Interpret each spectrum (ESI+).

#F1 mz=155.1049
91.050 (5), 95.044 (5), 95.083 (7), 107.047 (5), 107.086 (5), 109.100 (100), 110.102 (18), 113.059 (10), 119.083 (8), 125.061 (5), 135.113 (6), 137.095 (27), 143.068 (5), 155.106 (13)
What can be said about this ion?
Likely formula C9H14O2 ([M+H]+, ion C9H15O2+). Confidence 0.93. Elutes at 4.3 min.
Candidates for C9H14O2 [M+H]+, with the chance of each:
2-nonen-4-olide, CCCCCC1C=CC(=O)O1 0.43
2-butan-2-yl-2,3-dihydropyran-6-one, CCC(C)C1CC=CC(=O)O1 0.05
2-butyl-3-methyl-2H-furan-5-one, CCCCC1OC(=O)C=C1C 0.03
other 0.49
Fragment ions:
155.106: precursor
137.095: C9H13O+ (H2O lost)
125.061: C7H9O2+ (C2H6 lost)
119.083: C9H11+ (2 H2O lost)
113.059: C6H9O2+ (C3H6 lost)
109.100: C8H13+ (CH2O2 lost)
107.086: C8H11+ (CH4O2 lost)
107.047: C7H7O+ (C2H8O lost)
95.083: C7H11+ (C2H4O2 lost)

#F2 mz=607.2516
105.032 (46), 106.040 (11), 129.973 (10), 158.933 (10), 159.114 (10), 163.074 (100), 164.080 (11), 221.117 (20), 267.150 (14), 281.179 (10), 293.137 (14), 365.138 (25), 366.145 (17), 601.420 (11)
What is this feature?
Composition C34H39O10+; not identified further. Another ion of the same compound would help confirm this. Confidence 0.94. Elutes at 7.0 min.
Fragment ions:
293.137: C16H21O5+
221.117: C13H17O3+
163.074: C10H11O2+
105.032: C7H5O+

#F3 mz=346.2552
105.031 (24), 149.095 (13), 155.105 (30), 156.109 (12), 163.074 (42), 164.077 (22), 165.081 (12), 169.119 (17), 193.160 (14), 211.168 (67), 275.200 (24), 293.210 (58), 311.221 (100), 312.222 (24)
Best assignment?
Likely formula C18H32O5 ([M+NH4]+, ion C18H36NO5+). Confidence 0.95. Elutes at 3.8 min.
Fragment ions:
311.221: C18H31O4+ (H2O + NH3 lost)
293.210: C18H29O3+ (2 H2O + NH3 lost)
275.200: C18H27O2+ (H9NO3 lost)
211.168: C13H23O2+
163.074: C10H11O2+
155.105: C9H15O2+
149.095: C10H13O+
105.031: C7H5O+

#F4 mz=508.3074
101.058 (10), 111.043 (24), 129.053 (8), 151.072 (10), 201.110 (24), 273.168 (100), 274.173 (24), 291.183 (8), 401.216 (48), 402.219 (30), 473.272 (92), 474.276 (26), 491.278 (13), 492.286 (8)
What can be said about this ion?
Likely formula C24H42O10 ([M+NH4]+, ion C24H46NO10+). Confidence 0.94. Elutes at 4.6 min.
Candidates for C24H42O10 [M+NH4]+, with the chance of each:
O=C(CCCCC(=O)OCCCCOC(=O)CCCCC(=O)OCCCCO)OCCCCO 0.41
other 0.59
Fragment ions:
491.278: C24H43O10+ (NH3 lost)
473.272: C24H41O9+ (H2O + NH3 lost)
273.168: C14H25O5+
201.110: C10H17O4+
129.053: C6H9O3+
111.043: C6H7O2+
101.058: C5H9O2+

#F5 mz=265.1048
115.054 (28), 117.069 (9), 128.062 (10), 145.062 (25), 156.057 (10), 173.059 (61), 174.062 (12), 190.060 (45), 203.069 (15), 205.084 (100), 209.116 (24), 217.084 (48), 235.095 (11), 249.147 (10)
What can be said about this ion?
Composition C14H17O5+; not identified further. Confidence 1.00. Elutes at 3.0 min.
Fragment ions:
235.095: C13H15O4+ (CH2O lost)
217.084: C13H13O3+ (CH4O2 lost)
209.116: C12H17O3+ (C2O2 lost)
205.084: C12H13O3+ (C2H4O2 lost)
203.069: C12H11O3+ (C2H6O2 lost)
173.059: C11H9O2+ (C3H8O3 lost)
145.062: C10H9O+
117.069: C9H9+
115.054: C9H7+

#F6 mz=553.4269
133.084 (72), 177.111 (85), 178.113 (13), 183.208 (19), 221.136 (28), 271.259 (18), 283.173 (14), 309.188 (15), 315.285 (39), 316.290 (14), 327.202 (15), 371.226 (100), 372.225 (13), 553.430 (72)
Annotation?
Likely formula C29H60O9 ([M+H]+, ion C29H61O9+). Class: Organooxygen compounds. Confidence 0.91. Elutes at 6.7 min.
Candidates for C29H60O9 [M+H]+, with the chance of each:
CCCCCCCCCCCCCOCCOCCOCCOCCOCCOCCOCCOCCO 0.13
other 0.87
Fragment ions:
553.430: precursor
371.226: C16H35O9+
327.202: C14H31O8+
315.285: C19H39O3+
309.188: C14H29O7+
283.173: C12H27O7+
271.259: C17H35O2+
221.136: C10H21O5+
183.208: C13H27+
177.111: C8H17O4+
133.084: C6H13O3+

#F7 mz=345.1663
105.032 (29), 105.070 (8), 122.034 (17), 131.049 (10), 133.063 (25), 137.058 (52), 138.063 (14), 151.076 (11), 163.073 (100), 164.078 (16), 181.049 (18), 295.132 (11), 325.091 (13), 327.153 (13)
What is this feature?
Composition C20H25O5+; not identified further. Confidence 0.96. Elutes at 3.2 min.
Candidates, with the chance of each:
Secoisolariciresinol, COc1cc(CC(CO)C(CO)Cc2ccc(O)c(OC)c2)ccc1O as [M+H-H2O]+ 0.26
3,4-Divanillyltetrahydrofuran, COc1cc(CC2COCC2Cc2ccc(O)c(OC)c2)ccc1O as [M+H]+ 0.05
other 0.69
Fragment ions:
295.132: C19H19O3+ (CH6O2 lost)
181.049: C9H9O4+
163.073: C10H11O2+
151.076: C9H11O2+
137.058: C8H9O2+
133.063: C9H9O+
131.049: C9H7O+
105.070: C8H9+
105.032: C7H5O+

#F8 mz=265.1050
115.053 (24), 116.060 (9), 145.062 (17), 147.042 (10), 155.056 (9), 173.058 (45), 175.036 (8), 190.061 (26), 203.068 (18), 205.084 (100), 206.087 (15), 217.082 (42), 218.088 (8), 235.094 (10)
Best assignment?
Composition C14H17O5+; not identified further. Confidence 1.00. Elutes at 3.6 min.
Fragment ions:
235.094: C13H15O4+ (CH2O lost)
217.082: C13H13O3+ (CH4O2 lost)
205.084: C12H13O3+ (C2H4O2 lost)
203.068: C12H11O3+ (C2H6O2 lost)
173.058: C11H9O2+ (C3H8O3 lost)
147.042: C9H7O2+
145.062: C10H9O+
115.053: C9H7+

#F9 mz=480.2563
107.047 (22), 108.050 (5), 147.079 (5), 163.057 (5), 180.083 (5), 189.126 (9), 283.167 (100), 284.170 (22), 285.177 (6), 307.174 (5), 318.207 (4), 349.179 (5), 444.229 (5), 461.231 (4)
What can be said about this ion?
Likely formula C25H34O8 ([M+NH4]+, ion C25H38NO8+). Confidence 0.95. Elutes at 3.6 min.
Candidates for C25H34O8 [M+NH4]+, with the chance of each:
OCC1OC(OC(CCCCc2ccc(O)cc2)CCc2ccc(O)cc2)C(O)C(O)C1O 0.23
other 0.77
Fragment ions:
349.179: C23H25O3+
318.207: C19H28NO3+
307.174: C14H27O7+
283.167: C19H23O2+
189.126: C13H17O+
147.079: C10H11O+
107.047: C7H7O+

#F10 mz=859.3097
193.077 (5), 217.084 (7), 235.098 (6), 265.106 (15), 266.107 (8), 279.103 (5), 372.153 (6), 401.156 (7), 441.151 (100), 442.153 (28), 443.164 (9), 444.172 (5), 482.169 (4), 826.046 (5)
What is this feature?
Composition C44H52NaO16+; not identified further. Another ion of the same compound would help confirm this. Confidence 0.93. Elutes at 3.6 min.

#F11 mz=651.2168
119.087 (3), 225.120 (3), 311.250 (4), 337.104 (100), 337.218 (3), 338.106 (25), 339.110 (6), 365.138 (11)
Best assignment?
Composition C36H36NaO10+; not identified further. Confidence 0.98. Elutes at 6.8 min.

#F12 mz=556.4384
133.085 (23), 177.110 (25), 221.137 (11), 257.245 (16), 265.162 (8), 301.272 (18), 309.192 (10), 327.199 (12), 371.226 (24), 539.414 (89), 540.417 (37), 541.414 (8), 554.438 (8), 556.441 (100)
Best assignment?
Likely formula C28H58O9 ([M+NH4]+, ion C28H62NO9+). Confidence 0.96. Elutes at 6.6 min.
Candidates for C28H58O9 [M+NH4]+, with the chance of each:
Octaethylene glycol monododecyl ether, CCCCCCCCCCCCOCCOCCOCCOCCOCCOCCOCCOCCO 0.46
other 0.54
Fragment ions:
539.414: C28H59O9+ (NH3 lost)
371.226: C16H35O9+
327.199: C14H31O8+
301.272: C18H37O3+
265.162: C12H25O6+
257.245: C16H33O2+
221.137: C10H21O5+
177.110: C8H17O4+
133.085: C6H13O3+

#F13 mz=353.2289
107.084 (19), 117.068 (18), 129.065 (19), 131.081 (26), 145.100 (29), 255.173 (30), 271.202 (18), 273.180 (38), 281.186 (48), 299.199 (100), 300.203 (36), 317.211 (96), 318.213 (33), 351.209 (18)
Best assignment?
Composition C20H33O5+; not identified further. Confidence 0.90. Elutes at 3.1 min.
Fragment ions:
317.211: C20H29O3+ (2 H2O lost)
299.199: C20H27O2+ (3 H2O lost)
281.186: C20H25O+ (H8O4 lost)
273.180: C18H25O2+ (C2H8O3 lost)
271.202: C19H27O+ (CH6O4 lost)
255.173: C18H23O+ (C2H10O4 lost)
145.100: C11H13+
117.068: C9H9+
107.084: C8H11+

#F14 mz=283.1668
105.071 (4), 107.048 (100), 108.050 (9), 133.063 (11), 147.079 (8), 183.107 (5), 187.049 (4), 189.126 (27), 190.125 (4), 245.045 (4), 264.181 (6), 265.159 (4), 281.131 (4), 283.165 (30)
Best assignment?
Composition C19H23O2+; not identified further. Confidence 1.00. Elutes at 3.7 min.
Candidates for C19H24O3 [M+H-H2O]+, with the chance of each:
Centrolobol, Oc1ccc(CCCCC(O)CCc2ccc(O)cc2)cc1 0.10
other 0.90
Fragment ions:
283.165: precursor
265.159: C19H21O+ (H2O lost)
189.126: C13H17O+ (C6H6O lost)
147.079: C10H11O+
133.063: C9H9O+
107.048: C7H7O+

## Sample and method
Source: Homo sapiens
Acquired on: maXis
Material: skin swab
Project: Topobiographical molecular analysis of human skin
